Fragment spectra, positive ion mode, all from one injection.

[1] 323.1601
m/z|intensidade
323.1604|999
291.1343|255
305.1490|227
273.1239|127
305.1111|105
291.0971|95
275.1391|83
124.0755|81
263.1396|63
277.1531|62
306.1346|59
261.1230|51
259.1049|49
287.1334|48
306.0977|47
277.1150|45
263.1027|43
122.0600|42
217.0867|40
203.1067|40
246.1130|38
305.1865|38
Best ion formula, uncertain: C16H23N2O5+. (p = 0.64). Eluted at 226 s.
Assigned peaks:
- 122.0600: C7H8NO+
- 124.0755: C7H10NO+ (C9H13NO4 lost)
- 203.1067: C13H15O2+ (C3H8N2O3 lost)
- 217.0867: C13H13O3+ (C3H10N2O2 lost)
- 246.1130: C14H16NO3+ (C2H7NO2 lost)
- 261.1230: C14H17N2O3+ (C2H6O2 lost)
- 263.1027: C13H15N2O4+ (C3H8O lost)
- 263.1396: C14H19N2O3+ (C2H4O2 lost)
- 273.1239: C15H17N2O3+ (CH6O2 lost)
- 275.1391: C15H19N2O3+ (CH4O2 lost)
- 291.1343: C15H19N2O4+ (CH4O lost)
- 305.1490: C16H21N2O4+ (H2O lost)
- 306.1346: C16H20NO5+ (NH3 lost)
- 323.1604: precursor

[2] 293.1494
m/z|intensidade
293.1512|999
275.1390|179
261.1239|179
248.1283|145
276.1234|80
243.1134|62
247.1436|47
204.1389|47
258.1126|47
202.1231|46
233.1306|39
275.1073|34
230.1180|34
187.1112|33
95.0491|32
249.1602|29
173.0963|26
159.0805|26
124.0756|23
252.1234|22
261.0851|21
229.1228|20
Composition C15H21N2O4+; not identified further. (p = 0.99). Eluted at 228 s.
Assigned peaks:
- 95.0491: C6H7O+ (C9H14N2O3 lost)
- 124.0756: C7H10NO+ (C8H11NO3 lost)
- 159.0805: C11H11O+ (C4H10N2O3 lost)
- 173.0963: C12H13O+ (C3H8N2O3 lost)
- 187.1112: C13H15O+ (C2H6N2O3 lost)
- 202.1231: C13H16NO+ (C2H5NO3 lost)
- 204.1389: C13H18NO+ (C2H3NO3 lost)
- 230.1180: C14H16NO2+ (CH5NO2 lost)
- 243.1134: C14H15N2O2+ (CH6O2 lost)
- 247.1436: C14H19N2O2+ (CH2O2 lost)
- 248.1283: C14H18NO3+ (CH3NO lost)
- 249.1602: C14H21N2O2+ (CO2 lost)
- 252.1234: C13H18NO4+ (C2H3N lost)
- 258.1126: C15H16NO3+ (H2O + NH3 lost)
- 261.1239: C14H17N2O3+ (CH4O lost)
- 275.1390: C15H19N2O3+ (H2O lost)
- 276.1234: C15H18NO4+ (NH3 lost)
- 293.1512: precursor

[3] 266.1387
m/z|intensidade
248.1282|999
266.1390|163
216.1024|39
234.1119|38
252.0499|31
Composition C14H20NO4+; not identified further. (p = 1.00). Eluted at 228 s.
Assigned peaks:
- 248.1282: C14H18NO3+ (H2O lost)
- 266.1390: precursor

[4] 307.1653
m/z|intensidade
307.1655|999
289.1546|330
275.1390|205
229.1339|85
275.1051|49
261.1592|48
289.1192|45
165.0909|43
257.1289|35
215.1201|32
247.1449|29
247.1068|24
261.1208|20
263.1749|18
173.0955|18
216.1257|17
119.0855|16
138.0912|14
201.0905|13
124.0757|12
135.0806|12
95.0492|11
Composition C16H23N2O4+; not identified further. (p = 0.99). Eluted at 229 s.
Assigned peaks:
- 119.0855: C9H11+ (C7H12N2O4 lost)
- 138.0912: C8H12NO+ (C8H11NO3 lost)
- 165.0909: C10H13O2+ (C6H10N2O2 lost)
- 173.0955: C12H13O+ (C4H10N2O3 lost)
- 229.1339: C14H17N2O+ (C2H6O3 lost)
- 247.1068: C13H15N2O3+ (C3H8O lost)
- 247.1449: C14H19N2O2+ (C2H4O2 lost)
- 257.1289: C15H17N2O2+ (CH6O2 lost)
- 261.1592: C15H21N2O2+ (CH2O2 lost)
- 263.1749: C15H23N2O2+ (CO2 lost)
- 275.1390: C15H19N2O3+ (CH4O lost)
- 289.1546: C16H21N2O3+ (H2O lost)
- 307.1655: precursor

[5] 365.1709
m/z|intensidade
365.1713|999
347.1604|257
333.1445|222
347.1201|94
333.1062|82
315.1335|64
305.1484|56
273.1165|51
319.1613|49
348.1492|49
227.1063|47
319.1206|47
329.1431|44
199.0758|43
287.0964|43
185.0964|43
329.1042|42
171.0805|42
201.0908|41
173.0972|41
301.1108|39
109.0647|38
Composition C18H25N2O6+; not identified further. (p = 0.91). Eluted at 231 s.
Assigned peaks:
- 109.0647: C7H9O+
- 171.0805: C12H11O+ (C6H14N2O5 lost)
- 173.0972: C12H13O+ (C6H12N2O5 lost)
- 185.0964: C13H13O+ (C5H12N2O5 lost)
- 199.0758: C13H11O2+ (C5H14N2O4 lost)
- 201.0908: C13H13O2+ (C5H12N2O4 lost)
- 227.1063: C15H15O2+ (C3H10N2O4 lost)
- 305.1484: C16H21N2O4+ (C2H4O2 lost)
- 315.1335: C17H19N2O4+ (CH6O2 lost)
- 333.1445: C17H21N2O5+ (CH4O lost)
- 347.1604: C18H23N2O5+ (H2O lost)
- 365.1713: precursor

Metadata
Source given for the study: environmental samples
Instrument: Q Exactive
Preparation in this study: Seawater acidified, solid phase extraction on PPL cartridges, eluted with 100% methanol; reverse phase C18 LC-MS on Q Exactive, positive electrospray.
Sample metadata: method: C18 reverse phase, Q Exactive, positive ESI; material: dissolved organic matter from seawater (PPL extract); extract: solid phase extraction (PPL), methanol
Data set: Lab ETNP 2017 and 2018
Keywords: DOM, marine metabolomes
MassIVE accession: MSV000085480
